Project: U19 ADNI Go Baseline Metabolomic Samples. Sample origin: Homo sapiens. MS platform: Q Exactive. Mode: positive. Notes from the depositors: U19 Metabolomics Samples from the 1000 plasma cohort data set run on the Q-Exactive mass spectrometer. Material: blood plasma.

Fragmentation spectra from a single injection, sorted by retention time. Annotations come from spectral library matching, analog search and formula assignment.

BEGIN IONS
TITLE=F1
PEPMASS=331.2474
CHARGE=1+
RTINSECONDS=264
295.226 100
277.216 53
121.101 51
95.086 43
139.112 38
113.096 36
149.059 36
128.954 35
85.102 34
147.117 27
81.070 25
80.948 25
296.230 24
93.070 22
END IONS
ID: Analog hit: FA 18:1;O2 | [M+H]+ | delta +15.9949 | +O. Formula C18H34O5, [M+H]+. The link is tentative.
Assigned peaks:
81.070 C6H9+
85.102 C6H13+
93.070 C7H9+
95.086 C7H11+
113.096 C7H13O+
121.101 C9H13+
139.112 C9H15O+
147.117 C11H15+
149.059 C9H9O2+
277.216 C18H29O2+
295.226 C18H31O3+

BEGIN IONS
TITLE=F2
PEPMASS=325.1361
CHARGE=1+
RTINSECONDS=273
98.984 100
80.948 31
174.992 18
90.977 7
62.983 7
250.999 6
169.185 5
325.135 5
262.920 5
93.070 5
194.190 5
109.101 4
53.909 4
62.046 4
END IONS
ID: Not annotated.

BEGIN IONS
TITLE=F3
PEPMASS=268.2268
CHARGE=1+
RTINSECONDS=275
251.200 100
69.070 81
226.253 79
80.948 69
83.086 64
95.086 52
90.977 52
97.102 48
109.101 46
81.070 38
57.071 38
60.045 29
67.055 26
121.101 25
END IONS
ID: Composition C16H30NO2+; not identified further. (p = 0.99).
Assigned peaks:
57.071 C4H9+
60.045 C2H6NO+
67.055 C5H7+
69.070 C5H9+
81.070 C6H9+
83.086 C6H11+
95.086 C7H11+
97.102 C7H13+
109.101 C8H13+
121.101 C9H13+
251.200 C16H27O2+

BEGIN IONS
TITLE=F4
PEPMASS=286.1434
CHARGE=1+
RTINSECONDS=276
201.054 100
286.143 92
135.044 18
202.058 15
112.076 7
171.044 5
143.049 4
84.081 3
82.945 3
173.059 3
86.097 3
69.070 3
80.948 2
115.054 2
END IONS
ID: Putatively Piperine (C17H19NO3, [M+H]+): c1cc(C=CC=CC(=O)N2CCCCC2)cc2c1OCO2. Belongs to Alkaloids and derivatives.
Assigned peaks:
84.081 C5H10N+ tetrahydropyridinium (piperidine type)
86.097 C5H12N+ from *N1CCCCC1
112.076 C6H10NO+ from *C(=O)N1CCCCC1
115.054 C9H7+
135.044 C8H7O2+
143.049 C10H7O+
171.044 C11H7O2+
173.059 C11H9O2+ from *C=CC=Cc1ccc2c(c1)OCO2
201.054 C12H9O3+ from *C(=O)C=CC=Cc1ccc2c(c1)OCO2
286.143 C17H20NO3+ precursor

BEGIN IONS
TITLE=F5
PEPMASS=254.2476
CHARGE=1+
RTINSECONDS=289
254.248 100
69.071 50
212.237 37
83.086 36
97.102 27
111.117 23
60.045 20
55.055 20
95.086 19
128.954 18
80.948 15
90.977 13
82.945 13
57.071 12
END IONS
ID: Composition C16H32NO+; not identified further. (p = 1.00).
Assigned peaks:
55.055 C4H7+
57.071 C4H9+
60.045 C2H6NO+
69.071 C5H9+
83.086 C6H11+
95.086 C7H11+
97.102 C7H13+
111.117 C8H15+
212.237 C14H30N+
254.248 C16H32NO+ precursor
Possible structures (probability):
N-[(Z)-tetradec-9-enyl]acetamide, CCCCC=CCCCCCCCCNC(C)=O as [M+H]+ 0.12
N-(3-hydroxytetradecan-2-yl)acetamide, CCCCCCCCCCCC(O)C(C)NC(C)=O as [M+H-H2O]+ 0.07
not listed 0.81

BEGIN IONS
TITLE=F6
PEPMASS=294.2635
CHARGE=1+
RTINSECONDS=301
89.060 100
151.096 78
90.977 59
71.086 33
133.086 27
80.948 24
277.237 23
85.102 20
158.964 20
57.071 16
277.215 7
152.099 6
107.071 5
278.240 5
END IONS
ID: C15H36NO4+; most likely C15H32O4 as [M+NH4]+. No structure assigned. Class: Organooxygen compounds. (p = 0.99).
Assigned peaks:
57.071 C4H9+
71.086 C5H11+
85.102 C6H13+
107.071 C4H11O3+
151.096 C6H15O4+
277.237 C15H33O4+
Possible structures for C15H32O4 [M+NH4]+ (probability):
2-[2-(2-nonoxyethoxy)ethoxy]ethanol, CCCCCCCCCOCCOCCOCCO 0.49
2-[2-[2-(7-methyloctoxy)ethoxy]ethoxy]ethanol, CC(C)CCCCCCOCCOCCOCCO 0.04
2-[2-[2-(6-methyloctoxy)ethoxy]ethoxy]ethanol, CCC(C)CCCCCOCCOCCOCCO 0.04
not listed 0.43

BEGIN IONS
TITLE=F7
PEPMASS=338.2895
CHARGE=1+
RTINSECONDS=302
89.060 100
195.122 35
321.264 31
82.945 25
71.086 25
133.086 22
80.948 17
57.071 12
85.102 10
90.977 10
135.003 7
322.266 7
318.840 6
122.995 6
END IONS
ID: C17H40NO5+; most likely C17H36O5 as [M+NH4]+. No structure assigned. Class: Organooxygen compounds. (p = 0.97).
Assigned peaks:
57.071 C4H9+
71.086 C5H11+
85.102 C6H13+
195.122 C8H19O5+
321.264 C17H37O5+
Possible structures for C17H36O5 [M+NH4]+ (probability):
2-[2-[2-(2-nonoxyethoxy)ethoxy]ethoxy]ethanol, CCCCCCCCCOCCOCCOCCOCCO 0.29
2-[2-[2-[2-(7-methyloctoxy)ethoxy]ethoxy]ethoxy]ethanol, CC(C)CCCCCCOCCOCCOCCOCCO 0.18
2-[2-[2-[2-(6-methyloctoxy)ethoxy]ethoxy]ethoxy]ethanol, CCC(C)CCCCCOCCOCCOCCOCCO 0.09
not listed 0.44

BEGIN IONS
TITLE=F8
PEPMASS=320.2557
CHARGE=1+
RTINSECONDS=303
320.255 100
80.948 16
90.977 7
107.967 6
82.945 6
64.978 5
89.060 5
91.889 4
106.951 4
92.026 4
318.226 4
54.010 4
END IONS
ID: Unknown.

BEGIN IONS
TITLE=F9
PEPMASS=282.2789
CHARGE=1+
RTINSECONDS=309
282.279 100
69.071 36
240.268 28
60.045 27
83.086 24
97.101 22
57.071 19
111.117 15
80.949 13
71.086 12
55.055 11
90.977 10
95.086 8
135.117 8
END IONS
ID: Composition C18H36NO+; not identified further. (p = 1.00).
Assigned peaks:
55.055 C4H7+
57.071 C4H9+
60.045 C2H6NO+
69.071 C5H9+
71.086 C5H11+
83.086 C6H11+
95.086 C7H11+
97.101 C7H13+
111.117 C8H15+
135.117 C10H15+
240.268 C16H34N+
282.279 C18H36NO+ precursor
Possible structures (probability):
N-[(E)-hexadec-2-enyl]acetamide, CCCCCCCCCCCCCC=CCNC(C)=O as [M+H]+ 0.44
N-[(2S,3R)-3-hydroxyhexadecan-2-yl]acetamide, CCCCCCCCCCCCCC(O)C(C)NC(C)=O as [M+H-H2O]+ 0.08
not listed 0.48

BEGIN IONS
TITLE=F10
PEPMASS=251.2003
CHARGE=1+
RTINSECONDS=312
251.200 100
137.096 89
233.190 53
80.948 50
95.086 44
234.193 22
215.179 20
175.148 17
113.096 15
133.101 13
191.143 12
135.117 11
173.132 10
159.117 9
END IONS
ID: Composition C16H27O2+; not identified further. (p = 1.00).
Assigned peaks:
95.086 C7H11+
113.096 C7H13O+
133.101 C10H13+
135.117 C10H15+
137.096 C9H13O+
173.132 C13H17+
175.148 C13H19+
191.143 C13H19O+
215.179 C16H23+
233.190 C16H25O+
251.200 C16H27O2+ precursor

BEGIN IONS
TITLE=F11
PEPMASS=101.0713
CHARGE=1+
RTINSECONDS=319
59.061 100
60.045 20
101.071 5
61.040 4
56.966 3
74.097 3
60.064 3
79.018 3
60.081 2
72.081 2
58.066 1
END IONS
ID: No annotation.

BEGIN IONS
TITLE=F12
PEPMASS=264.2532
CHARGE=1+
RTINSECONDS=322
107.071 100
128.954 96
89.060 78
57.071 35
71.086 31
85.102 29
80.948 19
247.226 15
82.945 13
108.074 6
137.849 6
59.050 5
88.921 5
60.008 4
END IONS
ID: C14H34NO3+; most likely C14H30O3 as [M+NH4]+. No structure assigned. Class: Organooxygen compounds. (p = 0.99).
Assigned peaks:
57.071 C4H9+
59.050 C3H7O+
71.086 C5H11+
85.102 C6H13+
107.071 C4H11O3+
247.226 C14H31O3+
Possible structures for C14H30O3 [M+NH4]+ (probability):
2-(2-decoxyethoxy)ethanol, CCCCCCCCCCOCCOCCO 0.40
2-[2-(8-methylnonoxy)ethoxy]ethanol, CC(C)CCCCCCCOCCOCCO 0.09
2-[2-(7-methylnonoxy)ethoxy]ethanol, CCC(C)CCCCCCOCCOCCO 0.04
2-[2-(3-methylnonoxy)ethoxy]ethanol, CCCCCCC(C)CCOCCOCCO 0.03
not listed 0.44

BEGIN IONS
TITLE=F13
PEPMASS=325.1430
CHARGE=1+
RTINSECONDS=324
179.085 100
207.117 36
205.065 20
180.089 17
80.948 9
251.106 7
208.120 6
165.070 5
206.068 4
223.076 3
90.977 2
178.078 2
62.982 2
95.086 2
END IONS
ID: C20H21O4+; most likely C20H20O4 as [M+H]+. No structure assigned. (p = 0.97).
Assigned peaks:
165.070 C13H9+
179.085 C14H11+
205.065 C15H9O+
207.117 C16H15+
251.106 C17H15O2+
Possible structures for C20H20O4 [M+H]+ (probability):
ethyl 9-(2-ethoxy-2-oxoethyl)fluorene-9-carboxylate, CCOC(=O)CC1(C(=O)OCC)c2ccccc2-c2ccccc21 0.30
CCOC(=O)C1(C(=O)OCC)Cc2ccccc2-c2ccccc21 (in silico) 0.08
diethyl 2-(9H-fluoren-9-yl)propanedioate, CCOC(=O)C(C(=O)OCC)C1c2ccccc2-c2ccccc21 0.07
not listed 0.55

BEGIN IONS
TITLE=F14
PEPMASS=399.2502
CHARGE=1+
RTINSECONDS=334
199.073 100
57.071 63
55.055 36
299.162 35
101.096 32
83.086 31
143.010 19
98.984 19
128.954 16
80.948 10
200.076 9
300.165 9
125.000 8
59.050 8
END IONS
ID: Tri(butoxyethyl)phosphate, CCCCOCCOP(=O)(OCCOCCCC)OCCOCCCC; C18H39O7P, [M+H]+. No standard was run. Class: Organic phosphoric acids and derivatives. (p = 0.95).
Assigned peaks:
55.055 C4H7+
57.071 C4H9+ from *CCCC
59.050 C3H7O+
83.086 C6H11+
98.984 H4O4P+
101.096 C6H13O+ from *CCOCCCC
125.000 C2H6O4P+
143.010 C2H8O5P+
199.073 C6H16O5P+
299.162 C12H28O6P+ from *OP(=O)(OCCOCCCC)OCCOCCCC
Possible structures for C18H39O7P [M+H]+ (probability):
Tri(butoxyethyl)phosphate, CCCCOCCOP(=O)(OCCOCCCC)OCCOCCCC 0.95
not listed 0.05

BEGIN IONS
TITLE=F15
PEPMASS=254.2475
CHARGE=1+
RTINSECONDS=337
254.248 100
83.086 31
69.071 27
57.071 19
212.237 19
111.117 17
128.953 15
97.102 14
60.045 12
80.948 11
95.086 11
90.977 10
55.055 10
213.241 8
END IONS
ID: Composition C16H32NO+; not identified further. (p = 1.00).
Assigned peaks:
55.055 C4H7+
57.071 C4H9+
60.045 C2H6NO+
69.071 C5H9+
83.086 C6H11+
95.086 C7H11+
97.102 C7H13+
111.117 C8H15+
212.237 C14H30N+
254.248 C16H32NO+ precursor
Possible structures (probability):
N-[(Z)-tetradec-9-enyl]acetamide, CCCCC=CCCCCCCCCNC(C)=O as [M+H]+ 0.12
N-(3-hydroxytetradecan-2-yl)acetamide, CCCCCCCCCCCC(O)C(C)NC(C)=O as [M+H-H2O]+ 0.07
not listed 0.81

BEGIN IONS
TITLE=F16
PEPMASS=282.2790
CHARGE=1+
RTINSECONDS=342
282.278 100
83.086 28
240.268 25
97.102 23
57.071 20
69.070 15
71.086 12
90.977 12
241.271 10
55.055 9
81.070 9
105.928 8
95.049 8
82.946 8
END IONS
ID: Composition C18H36NO+; not identified further. (p = 1.00).
Assigned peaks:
55.055 C4H7+
57.071 C4H9+
69.070 C5H9+
71.086 C5H11+
81.070 C6H9+
83.086 C6H11+
95.049 C6H7O+
97.102 C7H13+
240.268 C16H34N+
282.278 C18H36NO+ precursor
Possible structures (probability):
N-[(E)-hexadec-2-enyl]acetamide, CCCCCCCCCCCCCC=CCNC(C)=O as [M+H]+ 0.44
N-[(2S,3R)-3-hydroxyhexadecan-2-yl]acetamide, CCCCCCCCCCCCCC(O)C(C)NC(C)=O as [M+H-H2O]+ 0.08
not listed 0.48

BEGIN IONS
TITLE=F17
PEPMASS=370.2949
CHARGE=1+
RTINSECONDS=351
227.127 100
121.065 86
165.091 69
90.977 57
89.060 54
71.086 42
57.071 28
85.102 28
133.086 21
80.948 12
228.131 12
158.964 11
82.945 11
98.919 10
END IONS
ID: C21H40NO4+; most likely C21H36O4 as [M+NH4]+. No structure assigned. Class: Phenol ethers. (p = 0.99).
Assigned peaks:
57.071 C4H9+
71.086 C5H11+
85.102 C6H13+
121.065 C8H9O+
165.091 C10H13O2+
227.127 C12H19O4+
Possible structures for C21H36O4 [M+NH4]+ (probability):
CCCCCCC(C)(C)c1ccc(OCCOCCOCCO)cc1 0.30
not listed 0.70

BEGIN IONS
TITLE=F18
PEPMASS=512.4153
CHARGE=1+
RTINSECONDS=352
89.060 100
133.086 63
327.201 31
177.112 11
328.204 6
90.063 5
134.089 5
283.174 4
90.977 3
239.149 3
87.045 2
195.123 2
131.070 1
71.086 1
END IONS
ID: C26H58NO8+; most likely C26H54O8 as [M+NH4]+. No structure assigned. Class: Organooxygen compounds. (p = 0.96).
Assigned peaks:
89.060 C4H9O2+
133.086 C6H13O3+
177.112 C8H17O4+
327.201 C14H31O8+
Possible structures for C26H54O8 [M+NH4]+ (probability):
Dodecylheptaglycol, CCCCCCCCCCCCOCCOCCOCCOCCOCCOCCOCCO 0.30
CCCCCCCCCCC(C)OCCOCCOCCOCCOCCOCCOCCO (in silico) 0.05
not listed 0.65

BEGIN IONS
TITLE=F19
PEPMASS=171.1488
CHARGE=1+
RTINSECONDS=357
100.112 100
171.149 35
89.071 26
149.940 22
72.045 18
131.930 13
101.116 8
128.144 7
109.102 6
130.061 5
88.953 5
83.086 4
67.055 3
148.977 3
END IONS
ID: C9H19N2O+; most likely C9H18N2O as [M+H]+. No structure assigned. (p = 0.90).
Assigned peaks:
72.045 C3H6NO+
89.071 C3H9N2O+
100.112 C6H14N+
109.102 C8H13+
128.144 C8H18N+
171.149 C9H19N2O+ precursor
Possible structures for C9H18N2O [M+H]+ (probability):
2-amino-N-cyclohexylpropanamide, CC(N)C(=O)NC1CCCCC1 0.21
not listed 0.79

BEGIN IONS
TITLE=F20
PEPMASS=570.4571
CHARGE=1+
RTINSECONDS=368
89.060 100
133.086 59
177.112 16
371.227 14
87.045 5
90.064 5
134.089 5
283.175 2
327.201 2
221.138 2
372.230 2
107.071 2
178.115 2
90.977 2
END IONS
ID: C29H64NO9+; most likely C29H60O9 as [M+NH4]+. No structure assigned. Class: Organooxygen compounds. (p = 0.96).
Assigned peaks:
87.045 C4H7O2+
89.060 C4H9O2+
133.086 C6H13O3+
177.112 C8H17O4+
371.227 C16H35O9+
Possible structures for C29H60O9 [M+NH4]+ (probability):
CCCCCCCCCCCC(C)OCCOCCOCCOCCOCCOCCOCCOCCO 0.26
CCCCCCCCCCCCCOCCOCCOCCOCCOCCOCCOCCOCCO 0.14
CCCCCCCCCCC(CC)OCCOCCOCCOCCOCCOCCOCCOCCO (in silico) 0.04
CCCCCCC(CCCCCC)OCCOCCOCCOCCOCCOCCOCCOCCO (in silico) 0.03
not listed 0.53

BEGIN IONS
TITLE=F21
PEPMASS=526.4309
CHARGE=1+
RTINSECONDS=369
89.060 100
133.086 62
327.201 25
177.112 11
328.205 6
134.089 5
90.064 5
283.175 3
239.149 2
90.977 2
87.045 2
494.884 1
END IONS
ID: C27H60NO8+; most likely C27H56O8 as [M+NH4]+. No structure assigned. Class: Organooxygen compounds. (p = 0.98).
Assigned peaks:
327.201 C14H31O8+
Possible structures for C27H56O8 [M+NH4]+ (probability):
CCCCCCCCCCCCCOCCOCCOCCOCCOCCOCCOCCO 0.19
CCCCCCCCCCCC(C)OCCOCCOCCOCCOCCOCCOCCO (in silico) 0.10
not listed 0.71

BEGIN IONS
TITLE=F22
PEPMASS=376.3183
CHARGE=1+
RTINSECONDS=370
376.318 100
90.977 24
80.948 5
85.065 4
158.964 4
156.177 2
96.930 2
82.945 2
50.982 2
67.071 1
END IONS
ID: No confident match or formula.

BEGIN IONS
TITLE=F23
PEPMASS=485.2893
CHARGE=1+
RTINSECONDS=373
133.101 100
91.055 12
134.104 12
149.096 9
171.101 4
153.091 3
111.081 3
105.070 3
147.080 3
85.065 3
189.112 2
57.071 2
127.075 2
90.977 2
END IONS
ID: Level 3: C29H40O6 | [M+H]+ | CCCc1ccc(C2OC(C(O)CO)C3OC(c4ccc(CCC)cc4)OC(CCC)C3O2)cc1 or isomer. Belongs to Benzene and substituted derivatives.
Assigned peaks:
91.055 C7H7+
105.070 C8H9+
111.081 C7H11O+
133.101 C10H13+
147.080 C10H11O+
149.096 C10H13O+
153.091 C9H13O2+

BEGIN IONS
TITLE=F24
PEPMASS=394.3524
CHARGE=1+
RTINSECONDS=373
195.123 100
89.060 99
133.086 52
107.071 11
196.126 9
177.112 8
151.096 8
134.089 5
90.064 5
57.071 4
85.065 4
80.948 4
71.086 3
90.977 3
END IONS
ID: C21H48NO5+; most likely C21H44O5 as [M+NH4]+. No structure assigned. Class: Organooxygen compounds. (p = 0.98).
Assigned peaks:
57.071 C4H9+
107.071 C4H11O3+
151.096 C6H15O4+
195.123 C8H19O5+
Possible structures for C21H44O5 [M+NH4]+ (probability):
2-[2-[2-(2-tridecoxyethoxy)ethoxy]ethoxy]ethanol, CCCCCCCCCCCCCOCCOCCOCCOCCO 0.13
2-[2-[2-(2-tridecan-7-yloxyethoxy)ethoxy]ethoxy]ethanol, CCCCCCC(CCCCCC)OCCOCCOCCOCCO 0.06
CCCCCCCCCCCC(C)OCCOCCOCCOCCO (in silico) 0.04
not listed 0.77

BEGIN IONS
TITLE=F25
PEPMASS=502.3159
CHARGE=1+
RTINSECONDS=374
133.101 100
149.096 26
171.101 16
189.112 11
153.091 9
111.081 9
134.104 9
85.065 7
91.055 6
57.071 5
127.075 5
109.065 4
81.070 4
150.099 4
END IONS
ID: C29H40O6, [M+NH4]+: CCCc1ccc(C2OC(C(O)CO)C3OC(c4ccc(CCC)cc4)OC(CCC)C3O2)cc1 or an isomer (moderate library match). Belongs to Benzene and substituted derivatives.
Assigned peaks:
85.065 C5H9O+
91.055 C7H7+
109.065 C7H9O+
133.101 C10H13+
149.096 C10H13O+
153.091 C9H13O2+
171.101 C9H15O3+
189.112 C9H17O4+

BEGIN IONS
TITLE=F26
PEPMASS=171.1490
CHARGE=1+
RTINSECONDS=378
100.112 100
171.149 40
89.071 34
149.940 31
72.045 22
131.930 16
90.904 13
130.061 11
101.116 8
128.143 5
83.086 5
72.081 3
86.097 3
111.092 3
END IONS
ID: C9H19N2O+; most likely C9H18N2O as [M+H]+. No structure assigned. (p = 0.90).
Assigned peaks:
72.045 C3H6NO+
83.086 C6H11+
89.071 C3H9N2O+
100.112 C6H14N+
128.143 C8H18N+
171.149 C9H19N2O+ precursor
Possible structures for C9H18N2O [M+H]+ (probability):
2-amino-N-cyclohexylpropanamide, CC(N)C(=O)NC1CCCCC1 0.21
not listed 0.79

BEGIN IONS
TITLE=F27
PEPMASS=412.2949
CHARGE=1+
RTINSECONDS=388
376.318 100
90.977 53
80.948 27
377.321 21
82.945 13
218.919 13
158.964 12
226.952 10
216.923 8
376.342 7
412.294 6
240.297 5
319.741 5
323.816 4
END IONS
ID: No annotation.

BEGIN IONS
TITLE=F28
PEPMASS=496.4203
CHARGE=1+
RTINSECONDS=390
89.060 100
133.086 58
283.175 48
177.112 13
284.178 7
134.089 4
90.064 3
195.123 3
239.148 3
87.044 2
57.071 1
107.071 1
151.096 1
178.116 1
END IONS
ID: C26H58NO7+; most likely C26H54O7 as [M+NH4]+. No structure assigned. Class: Organooxygen compounds. (p = 0.92).
Assigned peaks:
283.175 C12H27O7+
Possible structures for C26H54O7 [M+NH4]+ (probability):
3,6,9,12,15,18-Hexaoxadotriacontan-1-ol, CCCCCCCCCCCCCCOCCOCCOCCOCCOCCOCCO 0.30
CCCCCCCCCCCCC(C)OCCOCCOCCOCCOCCOCCO (in silico) 0.07
not listed 0.63

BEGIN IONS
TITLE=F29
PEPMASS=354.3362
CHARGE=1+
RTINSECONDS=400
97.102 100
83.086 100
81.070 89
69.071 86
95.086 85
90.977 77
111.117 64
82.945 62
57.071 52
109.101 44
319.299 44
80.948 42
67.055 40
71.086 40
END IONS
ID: Composition C22H44NO2+; not identified further. (p = 1.00).
Assigned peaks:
57.071 C4H9+
67.055 C5H7+
69.071 C5H9+
71.086 C5H11+
81.070 C6H9+
83.086 C6H11+
95.086 C7H11+
97.102 C7H13+
109.101 C8H13+
111.117 C8H15+
319.299 C22H39O+

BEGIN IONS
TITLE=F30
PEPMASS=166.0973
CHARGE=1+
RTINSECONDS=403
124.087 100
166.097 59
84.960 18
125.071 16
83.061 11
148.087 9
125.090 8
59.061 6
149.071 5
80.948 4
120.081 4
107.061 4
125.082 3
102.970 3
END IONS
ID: C8H12N3O+; most likely C8H11N3O as [M+H]+. No structure assigned. (p = 0.85).
Assigned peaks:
59.061 C2H7N2+
83.061 C4H7N2+
124.087 C6H10N3+
125.071 C6H9N2O+
148.087 C8H10N3+
149.071 C8H9N2O+
166.097 C8H12N3O+ precursor
Possible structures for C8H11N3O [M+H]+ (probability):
N-(2,4-diaminophenyl)acetamide, CC(=O)Nc1ccc(N)cc1N 0.08
CC(=O)Nc1cnc(C)nc1C (in silico) 0.05
N-(2,5-dimethylpyrimidin-4-yl)acetamide, CC(=O)Nc1nc(C)ncc1C (in silico) 0.03
not listed 0.84

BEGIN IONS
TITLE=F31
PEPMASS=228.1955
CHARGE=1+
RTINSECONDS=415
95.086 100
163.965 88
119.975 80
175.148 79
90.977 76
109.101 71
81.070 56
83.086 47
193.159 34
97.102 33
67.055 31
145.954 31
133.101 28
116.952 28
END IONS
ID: Composition C13H26NO2+; not identified further. (p = 1.00).
Assigned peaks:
67.055 C5H7+
81.070 C6H9+
83.086 C6H11+
95.086 C7H11+
97.102 C7H13+
109.101 C8H13+
133.101 C10H13+
175.148 C13H19+
193.159 C13H21O+

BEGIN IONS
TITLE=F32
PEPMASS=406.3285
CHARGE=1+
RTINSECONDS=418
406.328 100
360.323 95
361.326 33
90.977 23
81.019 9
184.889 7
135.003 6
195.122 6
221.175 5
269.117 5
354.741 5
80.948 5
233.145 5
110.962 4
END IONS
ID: C23H45NNaO3+; most likely C23H45NO3 as [M+Na]+. No structure assigned. This ion alone may not settle the call. (p = 0.92).
Assigned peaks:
360.323 C22H43NNaO+
406.328 C23H45NNaO3+ precursor

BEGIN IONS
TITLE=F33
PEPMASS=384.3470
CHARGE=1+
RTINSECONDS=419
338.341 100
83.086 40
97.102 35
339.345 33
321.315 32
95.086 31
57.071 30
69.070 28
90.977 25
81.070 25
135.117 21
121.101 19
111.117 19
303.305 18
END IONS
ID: C23H46NO3+; most likely C23H45NO3 as [M+H]+. No structure assigned. (p = 0.93).
Assigned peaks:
57.071 C4H9+
69.070 C5H9+
81.070 C6H9+
83.086 C6H11+
95.086 C7H11+
97.102 C7H13+
111.117 C8H15+
121.101 C9H13+
135.117 C10H15+
303.305 C22H39+
321.315 C22H41O+
338.341 C22H44NO+
Possible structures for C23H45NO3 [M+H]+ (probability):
23-amino-23-oxotricosanoic acid, NC(=O)CCCCCCCCCCCCCCCCCCCCCC(=O)O 0.14
not listed 0.86
